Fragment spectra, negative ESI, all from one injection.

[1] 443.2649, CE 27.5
59.0138|100 [C2H3O2-]
61.9882|2
134.0785|1
142.9117|1
169.0144|2
197.1179|1
205.8621|1
243.1297|1
291.1965|5 [C18H27O3-]
309.2067|10 [C18H29O4-]
Composition C23H39O8-; not identified further. (p = 0.95).

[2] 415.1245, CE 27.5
59.0138|7 [C2H3O2-]
71.0138|8 [C3H3O2-]
123.0089|16
125.0244|23 [C6H5O3-]
139.0036|6
151.0037|12
169.0142|34 [C7H5O5-]
211.0245|9 [C9H7O6-]
271.0456|16 [C11H11O8-]
415.1238|100 [precursor]
Ion C18H23O11-, likely [M-H]- of C18H24O11; structure open. (p = 0.99).

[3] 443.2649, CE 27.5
59.0138|100 [C2H3O2-]
71.0818|1
91.0402|2
111.0816|1
121.0296|2
197.1176|5
291.1959|4
309.2072|10 [C18H29O4-]
310.2110|2
Composition C23H39O8-; not identified further. (p = 0.95).

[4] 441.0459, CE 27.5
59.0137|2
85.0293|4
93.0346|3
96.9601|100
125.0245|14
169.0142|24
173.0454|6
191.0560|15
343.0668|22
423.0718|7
Not annotated.

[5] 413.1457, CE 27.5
59.0139|6 [C2H3O2-]
71.0138|5 [C3H3O2-]
123.0088|16
125.0246|14 [C6H5O3-]
139.0038|6
140.0118|5 [C6H4O4-•]
151.0037|15
168.0063|6 [C7H4O5-•]
169.0143|18 [C7H5O5-]
413.1453|100 [precursor]
Ion C19H25O10-, likely [M-H]- of C19H26O10; structure open. (p = 0.99).
Candidates for C19H26O10 [M-H]-, with the chance of each: CCC=CCCOC1OC(COC(=O)c2cc(O)c(O)c(O)c2)C(O)C(O)C1O (in silico): 0.14 | something else: 0.86

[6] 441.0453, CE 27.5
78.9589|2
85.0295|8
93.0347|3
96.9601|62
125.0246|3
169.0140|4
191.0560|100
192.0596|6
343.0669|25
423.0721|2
No annotation.

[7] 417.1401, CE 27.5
59.0138|29 [C2H3O2-]
71.0138|13 [C3H3O2-]
89.0244|8 [C3H5O3-]
101.0245|9 [C4H5O3-]
123.0088|16
125.0245|19 [C6H5O3-]
139.0037|6
151.0036|12
169.0140|20 [C7H5O5-]
417.1399|100 [precursor]
Ion C18H25O11-, likely [M-H]- of C18H26O11; structure open. Class: Fatty Acyls. (p = 0.99).
Candidates for C18H26O11 [M-H]-, with the chance of each: CC(O)CC(C)OC1OC(COC(=O)c2cc(O)c(O)c(O)c2)C(O)C(O)C1O (in silico): 0.11 | something else: 0.89

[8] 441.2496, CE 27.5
59.0138|100 [C2H3O2-]
71.0139|5 [C3H3O2-]
85.0295|4
101.0246|3
123.0091|3
125.0247|5 [C6H5O3-]
151.0039|3
169.0142|7 [C7H5O5-]
288.0881|3
289.0956|4
Composition C23H37O8-; not identified further. (p = 0.96).

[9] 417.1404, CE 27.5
59.0138|32 [C2H3O2-]
71.0138|18 [C3H3O2-]
85.0294|13 [C4H5O2-]
123.0089|14
137.0245|17 [C7H5O3-]
153.0558|16 [C8H9O3-]
181.0141|15 [C8H5O5-]
182.0223|12 [C8H6O5-•]
197.0455|54 [C9H9O5-]
417.1393|100 [precursor]
Ion C18H25O11-, likely [M-H]- of C18H26O11; structure open. (p = 0.99).
Candidates for C18H26O11 [M-H]-, with the chance of each: COc1cc(C(=O)OCC2OC(OCC(C)O)C(O)C(O)C2O)cc(OC)c1O (in silico): 0.19 | COc1cc(C(=O)OCC2OC(OC(C)CO)C(O)C(O)C2O)cc(OC)c1O (in silico): 0.03 | something else: 0.78

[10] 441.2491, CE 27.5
59.0138|100 [C2H3O2-]
123.0087|4
125.0244|6 [C6H5O3-]
151.0038|5
152.0073|3
169.0145|7 [C7H5O5-]
288.0875|3
289.0953|7
289.1805|2
307.1918|3
Composition C23H37O8-; not identified further. (p = 0.96).

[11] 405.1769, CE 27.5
59.0138|100 [C2H3O2-]
71.0138|18 [C3H3O2-]
73.0294|17 [C3H5O2-]
89.0245|16 [C3H5O3-]
101.0246|9 [C4H5O3-]
125.0246|7 [C6H5O3-]
135.0302|8 [C4H7O5-]
227.1287|36 [C12H19O4-]
269.1387|10
287.1498|82 [C14H23O6-]
Composition C18H29O10-; not identified further. (p = 0.98).

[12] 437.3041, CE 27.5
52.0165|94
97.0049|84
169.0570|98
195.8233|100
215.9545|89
Unknown.

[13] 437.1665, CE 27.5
57.0345|5 [C3H5O-]
59.0138|10 [C2H3O2-]
71.0138|22 [C3H3O2-]
75.0087|27 [C2H3O3-]
85.0295|29 [C4H5O2-]
87.0088|8 [C3H3O3-]
99.0087|9 [C4H3O3-]
101.0245|8 [C4H5O3-]
113.0245|25 [C5H5O3-]
437.1662|100 [precursor]
Composition C18H29O12-; not identified further. (p = 1.00).

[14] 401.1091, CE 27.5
71.0138|10 [C3H3O2-]
85.0297|8 [C4H5O2-]
87.0088|78 [C3H3O3-]
166.0271|13 [C8H6O4-•]
179.0708|8 [C10H11O3-]
181.0507|13 [C9H9O4-]
209.0815|8 [C11H13O4-]
265.0716|24 [C13H13O6-]
295.0820|10 [C14H15O7-]
401.1086|100 [precursor]
Composition C17H21O11-; not identified further. (p = 1.00).

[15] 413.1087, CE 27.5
59.0138|19 [C2H3O2-]
71.0138|22 [C3H3O2-]
85.0295|24 [C4H5O2-]
113.0245|30 [C5H5O3-]
119.0502|39 [C8H7O-]
145.0295|21 [C9H5O2-]
163.0400|34 [C9H7O3-]
249.0614|24 [C9H13O8-]
267.0719|100 [C9H15O9-]
413.1072|49 [precursor]
Composition C18H21O11-; not identified further. (p = 1.00).

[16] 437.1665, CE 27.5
57.0345|5 [C3H5O-]
59.0138|10 [C2H3O2-]
71.0138|22 [C3H3O2-]
75.0087|27 [C2H3O3-]
85.0295|29 [C4H5O2-]
87.0088|8 [C3H3O3-]
99.0087|9 [C4H3O3-]
101.0245|8 [C4H5O3-]
113.0245|25 [C5H5O3-]
437.1662|100 [precursor]
Composition C18H29O12-; not identified further. (p = 1.00).

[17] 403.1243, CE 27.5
59.0138|7 [C2H3O2-]
71.0138|8 [C3H3O2-]
123.0088|16
125.0245|16 [C6H5O3-]
139.0037|7
143.0461|8
151.0036|13
169.0143|22 [C7H5O5-]
306.0763|10
403.1244|100 [precursor]
Ion C17H23O11-, likely [M-H]- of C17H24O11; structure open. (p = 0.99).
Candidates for C17H24O11 [M-H]-, with the chance of each: CC(O)C(C)OC1OC(COC(=O)c2cc(O)c(O)c(O)c2)C(O)C(O)C1O (in silico): 0.15 | something else: 0.85

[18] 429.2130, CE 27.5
59.0138|100 [C2H3O2-]
71.0138|14 [C3H3O2-]
73.0295|7 [C3H5O2-]
85.0295|7 [C4H5O2-]
89.0245|10 [C3H5O3-]
101.0244|7 [C4H5O3-]
113.0247|8 [C5H5O3-]
179.1074|5 [C11H15O2-]
223.1338|5 [C13H19O3-]
267.1237|8 [C14H19O5-]
Composition C21H33O9-; not identified further. (p = 1.00).

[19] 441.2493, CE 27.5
59.0138|100 [C2H3O2-]
123.0092|4
125.0245|9 [C6H5O3-]
136.0770|5
151.0034|5
169.0143|10 [C7H5O5-]
288.0882|5
289.0910|8
289.1794|6
307.1908|5
Composition C23H37O8-; not identified further. (p = 0.96).

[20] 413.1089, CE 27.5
59.0138|19 [C2H3O2-]
96.9601|44
107.0138|12
123.0088|10
125.0245|75 [C6H5O3-]
151.0035|13
169.0143|100 [C7H5O5-]
313.0564|78 [C13H13O9-]
333.1912|11
413.1073|35 [precursor]
Ion C18H21O11-, likely [M-H]- of C18H22O11; structure open. (p = 0.99).

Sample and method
Organism listed for the study: Calliandra haematocephala
Instrument: Q Exactive
Data set: Reference metabolome of Calliandra haematocephala, several tissues, redundant spectra removed
